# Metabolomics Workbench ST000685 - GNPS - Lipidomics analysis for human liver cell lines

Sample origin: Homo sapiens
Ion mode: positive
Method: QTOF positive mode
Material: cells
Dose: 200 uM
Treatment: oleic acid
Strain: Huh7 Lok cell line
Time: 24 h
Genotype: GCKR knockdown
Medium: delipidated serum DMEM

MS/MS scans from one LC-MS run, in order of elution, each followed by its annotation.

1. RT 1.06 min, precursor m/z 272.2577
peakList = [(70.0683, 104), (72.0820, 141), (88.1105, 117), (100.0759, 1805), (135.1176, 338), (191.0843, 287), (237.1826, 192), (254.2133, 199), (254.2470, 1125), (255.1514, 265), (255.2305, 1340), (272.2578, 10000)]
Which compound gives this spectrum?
Composition C16H34NO2+; not identified further.

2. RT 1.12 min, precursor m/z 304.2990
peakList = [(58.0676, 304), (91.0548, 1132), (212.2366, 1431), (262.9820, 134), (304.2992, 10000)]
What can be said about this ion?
Peaks explained: 212.2366 C14H30N+, 91.0548 C7H7+. Benzododecinium, CCCCCCCCCCCC[N+](C)(C)Cc1ccccc1 or a close isomer (C21H38N, [M]+). Class: Benzene and substituted derivatives.
Ranked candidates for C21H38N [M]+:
- Benzododecinium, CCCCCCCCCCCC[N+](C)(C)Cc1ccccc1 95%
- none of these 5%

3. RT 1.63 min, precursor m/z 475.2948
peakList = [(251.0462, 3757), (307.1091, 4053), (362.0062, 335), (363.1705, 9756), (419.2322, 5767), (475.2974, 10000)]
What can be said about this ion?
Peaks explained: 419.2322 C24H36O4P+, 363.1705 C20H28O4P+, 307.1091 C16H20O4P+. Likely formula C28H43O4P ([M+H]+, ion C28H44O4P+). Class: Organic phosphoric acids and derivatives.
Ranked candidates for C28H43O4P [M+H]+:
- bis(2,4-ditert-butylphenyl) hydrogen phosphate, CC(C)(C)c1ccc(OP(=O)(O)Oc2ccc(C(C)(C)C)cc2C(C)(C)C)c(C(C)(C)C)c1 42%
- none of these 58%

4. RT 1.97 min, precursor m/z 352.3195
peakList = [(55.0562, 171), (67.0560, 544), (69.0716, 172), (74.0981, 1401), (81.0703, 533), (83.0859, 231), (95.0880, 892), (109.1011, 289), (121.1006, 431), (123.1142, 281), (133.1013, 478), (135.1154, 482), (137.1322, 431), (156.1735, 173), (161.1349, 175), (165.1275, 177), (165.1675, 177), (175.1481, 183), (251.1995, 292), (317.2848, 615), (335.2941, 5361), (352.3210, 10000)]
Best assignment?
Composition C22H42NO2+; not identified further.

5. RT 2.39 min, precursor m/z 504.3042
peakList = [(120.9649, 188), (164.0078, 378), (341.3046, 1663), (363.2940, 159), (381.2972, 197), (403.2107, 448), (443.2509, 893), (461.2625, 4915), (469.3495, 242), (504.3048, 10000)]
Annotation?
C23H48NO7P, seen as [M+Na]+: LPE 18:0.

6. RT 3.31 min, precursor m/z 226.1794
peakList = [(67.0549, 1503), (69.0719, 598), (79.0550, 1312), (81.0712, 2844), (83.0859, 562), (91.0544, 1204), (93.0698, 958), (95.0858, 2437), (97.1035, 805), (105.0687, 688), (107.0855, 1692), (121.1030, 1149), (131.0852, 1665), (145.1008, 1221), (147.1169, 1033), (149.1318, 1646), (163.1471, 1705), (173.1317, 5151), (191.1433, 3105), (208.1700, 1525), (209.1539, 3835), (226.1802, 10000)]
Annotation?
Composition C13H24NO2+; not identified further.

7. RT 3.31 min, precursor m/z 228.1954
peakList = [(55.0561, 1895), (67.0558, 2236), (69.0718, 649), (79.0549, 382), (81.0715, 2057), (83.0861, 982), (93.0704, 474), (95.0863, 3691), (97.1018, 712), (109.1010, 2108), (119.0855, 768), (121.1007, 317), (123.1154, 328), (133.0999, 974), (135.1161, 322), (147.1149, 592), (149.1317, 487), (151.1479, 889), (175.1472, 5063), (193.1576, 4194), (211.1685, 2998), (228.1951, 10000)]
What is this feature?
Composition C13H26NO2+; not identified further. Class: Fatty Acyls.

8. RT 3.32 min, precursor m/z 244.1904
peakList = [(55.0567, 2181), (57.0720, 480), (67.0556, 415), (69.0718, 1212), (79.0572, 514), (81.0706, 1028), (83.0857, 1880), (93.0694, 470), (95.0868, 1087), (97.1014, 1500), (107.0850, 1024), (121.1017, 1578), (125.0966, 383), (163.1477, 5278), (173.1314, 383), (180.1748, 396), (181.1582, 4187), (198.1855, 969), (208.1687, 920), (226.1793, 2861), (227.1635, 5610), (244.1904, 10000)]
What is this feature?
Assigned ions: 227.1635 C13H23O3+, 181.1582 C12H21O+, 163.1477 C12H19+. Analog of Brassylic acid (O=C(O)CCCCCCCCCCCC(=O)O); mass difference -0.9840, +HN -O. Ion C13H26NO3+, neutral C13H25NO3. Suggests O replaced by NH (such as acid to amide). The scaffold is a hypothesis.

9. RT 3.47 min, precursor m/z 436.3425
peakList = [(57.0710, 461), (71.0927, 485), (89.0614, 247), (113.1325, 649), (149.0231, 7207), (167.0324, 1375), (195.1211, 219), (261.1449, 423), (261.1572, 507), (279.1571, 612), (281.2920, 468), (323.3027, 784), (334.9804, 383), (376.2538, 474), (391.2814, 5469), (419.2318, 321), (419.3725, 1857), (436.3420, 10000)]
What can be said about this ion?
Likely formula C26H42O4 ([M+NH4]+, ion C26H46NO4+). Class: Benzene and substituted derivatives.

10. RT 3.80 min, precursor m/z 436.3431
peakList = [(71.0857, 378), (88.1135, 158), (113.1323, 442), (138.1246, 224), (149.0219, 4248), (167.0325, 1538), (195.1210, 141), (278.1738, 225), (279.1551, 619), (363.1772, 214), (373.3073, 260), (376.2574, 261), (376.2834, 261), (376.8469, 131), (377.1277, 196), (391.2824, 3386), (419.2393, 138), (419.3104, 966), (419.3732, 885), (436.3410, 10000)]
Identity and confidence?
Likely formula C26H42O4 ([M+NH4]+, ion C26H46NO4+). Class: Benzene and substituted derivatives.

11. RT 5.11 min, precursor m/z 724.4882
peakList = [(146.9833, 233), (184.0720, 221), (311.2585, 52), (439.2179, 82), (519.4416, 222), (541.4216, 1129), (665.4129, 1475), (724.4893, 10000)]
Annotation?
Likely formula C38H72NO8P ([M+Na]+, ion C38H72NNaO8P+). Class: Glycerophospholipids.

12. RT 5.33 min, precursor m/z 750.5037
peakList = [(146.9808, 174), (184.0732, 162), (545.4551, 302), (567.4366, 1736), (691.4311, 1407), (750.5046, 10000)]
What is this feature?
Likely formula C40H74NO8P ([M+Na]+, ion C40H74NNaO8P+).

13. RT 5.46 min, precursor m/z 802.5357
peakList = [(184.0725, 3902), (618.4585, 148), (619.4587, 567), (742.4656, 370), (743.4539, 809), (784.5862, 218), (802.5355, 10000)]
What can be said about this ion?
PC 38:8, C46H76NO8P, [M+H]+; phosphatidylcholine by its class-specific fragments.

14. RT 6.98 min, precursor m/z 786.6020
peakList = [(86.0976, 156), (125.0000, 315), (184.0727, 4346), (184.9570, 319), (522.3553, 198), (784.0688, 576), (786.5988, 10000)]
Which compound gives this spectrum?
Fragments: 522.3553 C26H53NO7P+, 184.0727 C5H15NO4P+, 125.0000 C2H6O4P+. Fragments are those of a phosphatidylcholine. Mass fits PC 36:2, C44H84NO8P, as [M+H]+.

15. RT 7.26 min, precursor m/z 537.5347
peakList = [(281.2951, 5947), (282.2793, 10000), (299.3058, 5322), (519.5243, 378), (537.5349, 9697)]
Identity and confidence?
Peaks explained: 299.3058 C18H39N2O+, 282.2793 C18H36NO+, 281.2951 C18H37N2+. Likely formula C34H68N2O2 ([M+H]+, ion C34H69N2O2+). Class: Fatty Acyls.
Ranked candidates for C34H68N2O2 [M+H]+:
- N-[2-(hexadecanoylamino)ethyl]hexadecanamide, CCCCCCCCCCCCCCCC(=O)NCCNC(=O)CCCCCCCCCCCCCCC 62%
- 2-hexyl-N-[2-(2-hexyldecanoylamino)ethyl]decanamide, CCCCCCCCC(CCCCCC)C(=O)NCCNC(=O)C(CCCCCC)CCCCCCCC 4%
- none of these 34%

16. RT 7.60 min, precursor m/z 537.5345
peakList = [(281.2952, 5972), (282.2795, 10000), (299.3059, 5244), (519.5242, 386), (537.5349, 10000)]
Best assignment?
Assigned ions: 282.2795 C18H36NO+, 281.2952 C18H37N2+. Likely formula C34H68N2O2 ([M+H]+, ion C34H69N2O2+). Class: Fatty Acyls.
Ranked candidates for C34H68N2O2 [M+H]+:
- N-[2-(hexadecanoylamino)ethyl]hexadecanamide, CCCCCCCCCCCCCCCC(=O)NCCNC(=O)CCCCCCCCCCCCCCC 62%
- 2-hexyl-N-[2-(2-hexyldecanoylamino)ethyl]decanamide, CCCCCCCCC(CCCCCC)C(=O)NCCNC(=O)C(CCCCCC)CCCCCCCC 4%
- none of these 34%

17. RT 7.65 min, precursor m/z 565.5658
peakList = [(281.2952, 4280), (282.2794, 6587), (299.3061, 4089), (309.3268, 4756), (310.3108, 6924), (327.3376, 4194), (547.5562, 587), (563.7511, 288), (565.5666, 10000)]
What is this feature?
Composition C36H73N2O2+; not identified further. Class: Fatty Acyls.

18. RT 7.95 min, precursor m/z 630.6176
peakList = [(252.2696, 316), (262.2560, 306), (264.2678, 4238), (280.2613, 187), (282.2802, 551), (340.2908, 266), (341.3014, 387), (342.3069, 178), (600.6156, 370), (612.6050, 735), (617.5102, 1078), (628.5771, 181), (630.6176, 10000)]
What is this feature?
[M+H-H2O]+ of Cer 18:1;O2/24:1, C42H81NO3 (rule-based lipid annotation).

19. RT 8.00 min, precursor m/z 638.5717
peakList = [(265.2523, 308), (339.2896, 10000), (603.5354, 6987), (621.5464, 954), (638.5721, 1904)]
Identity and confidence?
Assigned ions: 621.5464 C39H73O5+, 603.5354 C39H71O4+, 339.2896 C21H39O3+. Head-group and chain ions give diacylglycerol: DG 18:1_18:1, C39H72O5, [M+NH4]+.

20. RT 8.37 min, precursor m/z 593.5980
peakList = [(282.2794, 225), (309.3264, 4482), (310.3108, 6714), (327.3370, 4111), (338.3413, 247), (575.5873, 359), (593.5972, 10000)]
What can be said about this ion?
Main product ions: 327.3370 C20H43N2O+, 310.3108 C20H40NO+, 309.3264 C20H41N2+. Composition C38H77N2O2+; not identified further. Class: Fatty Acyls.

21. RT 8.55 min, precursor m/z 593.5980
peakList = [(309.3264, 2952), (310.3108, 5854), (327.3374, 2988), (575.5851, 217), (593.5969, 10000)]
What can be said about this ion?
Peaks explained: 327.3374 C20H43N2O+, 310.3108 C20H40NO+. Composition C38H77N2O2+; not identified further.

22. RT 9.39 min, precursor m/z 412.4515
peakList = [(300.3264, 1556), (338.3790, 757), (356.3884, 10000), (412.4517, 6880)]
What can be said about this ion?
Composition C27H58NO+; not identified further.

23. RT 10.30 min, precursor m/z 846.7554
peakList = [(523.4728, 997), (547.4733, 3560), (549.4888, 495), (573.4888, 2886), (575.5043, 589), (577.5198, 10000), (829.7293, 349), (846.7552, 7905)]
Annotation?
Peaks explained: 577.5198 C37H69O4+, 575.5043 C37H67O4+, 573.4888 C37H65O4+, 549.4888 C35H65O4+, 547.4733 C35H63O4+, 523.4728 C33H63O4+. Lipid: TG 50:3 (C53H96O6, [M+NH4]+). Sum composition; the individual chains are not resolved.

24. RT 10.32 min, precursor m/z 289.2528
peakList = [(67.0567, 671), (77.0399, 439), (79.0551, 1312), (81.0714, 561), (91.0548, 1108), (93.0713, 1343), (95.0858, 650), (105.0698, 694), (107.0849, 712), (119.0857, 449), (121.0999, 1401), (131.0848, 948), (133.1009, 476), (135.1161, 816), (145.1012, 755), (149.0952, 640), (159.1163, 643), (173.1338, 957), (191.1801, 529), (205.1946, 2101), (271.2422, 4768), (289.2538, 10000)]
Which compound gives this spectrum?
Peaks explained: 271.2422 C20H31+, 205.1946 C15H25+. Composition C20H33O+; not identified further. Class: Fatty Acyls.

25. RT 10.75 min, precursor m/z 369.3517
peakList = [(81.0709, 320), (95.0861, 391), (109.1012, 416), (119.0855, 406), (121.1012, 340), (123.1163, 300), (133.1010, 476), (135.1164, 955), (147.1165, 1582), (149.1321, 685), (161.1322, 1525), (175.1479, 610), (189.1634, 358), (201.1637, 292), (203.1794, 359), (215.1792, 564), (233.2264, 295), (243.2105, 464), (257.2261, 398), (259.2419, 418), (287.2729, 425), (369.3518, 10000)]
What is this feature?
Composition C27H45+; not identified further.

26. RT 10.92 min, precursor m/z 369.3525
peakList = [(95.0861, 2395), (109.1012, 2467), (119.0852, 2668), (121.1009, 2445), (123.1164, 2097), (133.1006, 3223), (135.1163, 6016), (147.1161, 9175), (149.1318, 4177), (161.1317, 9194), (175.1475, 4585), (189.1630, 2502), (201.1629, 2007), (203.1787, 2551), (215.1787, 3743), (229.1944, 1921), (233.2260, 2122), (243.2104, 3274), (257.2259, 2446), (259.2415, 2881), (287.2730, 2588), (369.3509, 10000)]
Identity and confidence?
Composition C27H45+; not identified further. Possibly formed in the source.
